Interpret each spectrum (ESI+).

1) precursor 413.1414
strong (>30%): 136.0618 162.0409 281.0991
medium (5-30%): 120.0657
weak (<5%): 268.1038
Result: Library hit: N6-Threonylcarbamoyladenosine; C15H20N6O8; [M+H]+; CC(O)C(NC(=O)Nc1ncnc2c1ncn2C1OC(CO)C(O)C1O)C(=O)O. (Nucleosides, nucleotides, and analogues > Purine nucleosides). Retention time: 3.6 min.
Assigned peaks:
120.0657 = C4H10NO3+ from *NC(C(=O)O)C(C)O

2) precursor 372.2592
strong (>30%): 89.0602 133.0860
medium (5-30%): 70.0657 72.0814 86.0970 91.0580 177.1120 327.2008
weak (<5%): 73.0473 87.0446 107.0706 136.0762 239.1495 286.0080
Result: C16H38NO8+; most likely C16H34O8 as [M+NH4]+. No structure assigned. Class: Organooxygen compounds. (p = 0.94). Retention time: 3.6 min.
Assigned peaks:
177.1120 = C8H17O4+
133.0860 = C6H13O3+
89.0602 = C4H9O2+
Chance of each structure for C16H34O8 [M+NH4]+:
CCOCCOCCOCCOCCOCCOCCOCCO (19%)
CC(C)(C)OOCCOCCOCCOCCOCCOCCO (in silico) (9%)
something else (72%)

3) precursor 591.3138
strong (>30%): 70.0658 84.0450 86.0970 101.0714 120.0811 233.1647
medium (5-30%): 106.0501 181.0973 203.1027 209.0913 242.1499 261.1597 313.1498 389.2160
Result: C28H43N6O8+; most likely C28H42N6O8 as [M+H]+. No structure assigned. Class: Polypeptides. (p = 1.00). Retention time: 3.6 min.
Assigned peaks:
389.2160 = C15H29N6O6+
261.1597 = C15H21N2O2+
242.1499 = C11H20N3O3+
233.1647 = C14H21N2O+
203.1027 = C8H15N2O4+
181.0973 = C9H13N2O2+
120.0811 = C8H10N+
106.0501 = C3H8NO3+
101.0714 = C4H9N2O+
86.0970 = C5H12N+
84.0450 = C4H6NO+
70.0658 = C4H8N+
Chance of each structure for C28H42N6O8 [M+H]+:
CC(C)CC(N)C(=O)NC(Cc1ccccc1)C(=O)NC(CCC(N)=O)C(=O)N1CCCC1C(=O)NC(CO)C(=O)O (in silico) (13%)
something else (87%)

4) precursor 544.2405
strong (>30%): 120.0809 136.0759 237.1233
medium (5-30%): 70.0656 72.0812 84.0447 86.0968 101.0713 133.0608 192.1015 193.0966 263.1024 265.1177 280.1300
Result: Composition C26H34N5O8+; not identified further. Class: Polypeptides. (p = 0.99). Retention time: 3.7 min.
Assigned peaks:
280.1300 = C13H18N3O4+
265.1177 = C11H15N5O3+•
263.1024 = C13H15N2O4+
237.1233 = C12H17N2O3+
193.0966 = C8H11N5O+•
192.1015 = C11H14NO2+
136.0759 = C8H10NO+
133.0608 = C4H9N2O3+
120.0809 = C8H10N+
101.0713 = C4H9N2O+
86.0968 = C5H12N+
84.0447 = C4H6NO+
72.0812 = C4H10N+
70.0656 = C4H8N+

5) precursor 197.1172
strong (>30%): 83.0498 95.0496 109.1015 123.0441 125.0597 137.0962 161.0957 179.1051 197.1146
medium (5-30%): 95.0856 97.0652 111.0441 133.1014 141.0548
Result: No confident match or formula. Retention time: 3.7 min.

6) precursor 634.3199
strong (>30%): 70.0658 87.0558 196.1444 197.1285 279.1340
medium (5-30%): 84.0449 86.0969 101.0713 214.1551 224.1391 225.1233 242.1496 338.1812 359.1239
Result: C29H44N7O9+; most likely C29H43N7O9 as [M+H]+. No structure assigned. Class: Polypeptides. (p = 0.98). Retention time: 3.7 min.
Assigned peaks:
359.1239 = C18H19N2O6+
338.1812 = C14H28NO8+
279.1340 = C14H19N2O4+
242.1496 = C11H20N3O3+
225.1233 = C11H17N2O3+
224.1391 = C11H18N3O2+
214.1551 = C10H20N3O2+
197.1285 = C10H17N2O2+
196.1444 = C10H18N3O+
101.0713 = C4H9N2O+
87.0558 = C3H7N2O+
86.0969 = C5H12N+
84.0449 = C4H6NO+
70.0658 = C4H8N+
Chance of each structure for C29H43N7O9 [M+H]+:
CC(C)CC(NC(=O)C(N)CCC(N)=O)C(=O)NC(CC(N)=O)C(=O)N1CCCC1C(=O)NC(Cc1ccc(O)cc1)C(=O)O (in silico) (12%)
something else (88%)

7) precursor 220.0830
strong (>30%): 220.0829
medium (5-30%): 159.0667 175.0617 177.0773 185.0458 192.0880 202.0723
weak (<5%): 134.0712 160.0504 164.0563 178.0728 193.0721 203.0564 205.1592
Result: C9H9N5O2, [M+H]+, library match (level 2). SMILES CCC(=O)c1cnc2[nH]c(N)nc(=O)c2n1 Isomers are not excluded. Retention time: 3.7 min.
Assigned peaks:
220.0829 = C9H10N5O2+ (precursor)
203.0564 = C9H7N4O2+ (NH3 lost)
202.0723 = C9H8N5O+ (H2O lost)
193.0721 = C8H9N4O2+ (HCN lost)
192.0880 = C8H10N5O+ (CO lost)
185.0458 = C9H5N4O+ (H2O + NH3 lost)
178.0728 = C7H8N5O+ (C2H2O lost)
177.0773 = C8H9N4O+ (HNCO lost)
175.0617 = C8H7N4O+ (CH3NO lost)
164.0563 = C6H6N5O+ from *c1cnc2[nH]c(N)nc(=O)c2n1
160.0504 = C8H6N3O+ (CH4N2O lost)
159.0667 = C8H7N4+ (CH3NO2 lost)
134.0712 = C7H8N3+ (C2H2N2O2 lost)

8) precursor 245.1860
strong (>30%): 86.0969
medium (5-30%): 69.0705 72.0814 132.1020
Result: H-Leu-Ile-OH, C12H24N2O3, [M+H]+, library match (level 2). SMILES CCC(C)C(NC(=O)C(N)CC(C)C)C(=O)O Isomers are not excluded. (Organic acids and derivatives / Carboxylic acids and derivatives). Retention time: 3.7 min.
Assigned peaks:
132.1020 = C6H14NO2+
86.0969 = C5H12N+
72.0814 = C4H10N+
69.0705 = C5H9+

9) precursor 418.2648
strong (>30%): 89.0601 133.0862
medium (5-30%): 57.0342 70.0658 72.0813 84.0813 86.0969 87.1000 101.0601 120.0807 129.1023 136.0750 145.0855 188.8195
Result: Composition C17H40NO10+; not identified further. (p = 0.99). Retention time: 3.8 min.
Assigned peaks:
145.0855 = C7H13O3+
133.0862 = C6H13O3+
101.0601 = C5H9O2+
89.0601 = C4H9O2+
57.0342 = C3H5O+

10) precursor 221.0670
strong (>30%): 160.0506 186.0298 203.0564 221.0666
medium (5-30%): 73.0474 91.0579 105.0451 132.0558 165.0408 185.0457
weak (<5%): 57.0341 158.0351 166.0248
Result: Putatively 6-propionylpteridine-2,4(1H,3H)-dione (C9H8N4O3, [M+H]+): CCC(=O)c1cnc2[nH]c(=O)[nH]c(=O)c2n1. Compound class: Organoheterocyclic compounds / Pteridines and derivatives. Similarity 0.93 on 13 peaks. Retention time: 3.8 min.
Assigned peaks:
221.0666 = C9H9N4O3+ (precursor)
203.0564 = C9H7N4O2+ (H2O lost)
185.0457 = C9H5N4O+ (2 H2O lost)
166.0248 = C6H4N3O3+ (C3H5N lost)
165.0408 = C6H5N4O2+ from *c1cnc2[nH]c(=O)[nH]c(=O)c2n1
160.0506 = C8H6N3O+ (CH3NO2 lost)
132.0558 = C7H6N3+ (C2H3NO3 lost)
105.0451 = C6H5N2+
57.0341 = C3H5O+

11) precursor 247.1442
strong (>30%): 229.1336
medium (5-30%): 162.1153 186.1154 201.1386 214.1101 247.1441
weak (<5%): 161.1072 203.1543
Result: Composition C14H19N2O2+; not identified further. (p = 1.00). Retention time: 3.8 min.
Assigned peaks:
247.1441 = C14H19N2O2+ (precursor)
229.1336 = C14H17N2O+ (H2O lost)
201.1386 = C13H17N2+ (CH2O2 lost)
162.1153 = C10H14N2+•

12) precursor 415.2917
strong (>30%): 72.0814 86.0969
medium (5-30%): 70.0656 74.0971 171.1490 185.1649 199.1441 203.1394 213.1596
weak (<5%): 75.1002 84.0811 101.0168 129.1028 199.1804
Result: C20H39N4O5+; most likely C20H38N4O5 as [M+H]+. No structure assigned. Class: Polypeptides. (p = 0.97). Retention time: 3.8 min.
Assigned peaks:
213.1596 = C11H21N2O2+
203.1394 = C9H19N2O3+
199.1441 = C10H19N2O2+
185.1649 = C10H21N2O+
171.1490 = C9H19N2O+
86.0969 = C5H12N+
74.0971 = C4H12N+
72.0814 = C4H10N+
70.0656 = C4H8N+

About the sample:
Organism or sample type: Mastigocladus laminosus SAG 4.840
MS platform: Q Exactive HF
Setting: shaking flask culture
Material: culture supernatant
Extract: solid phase extraction
Data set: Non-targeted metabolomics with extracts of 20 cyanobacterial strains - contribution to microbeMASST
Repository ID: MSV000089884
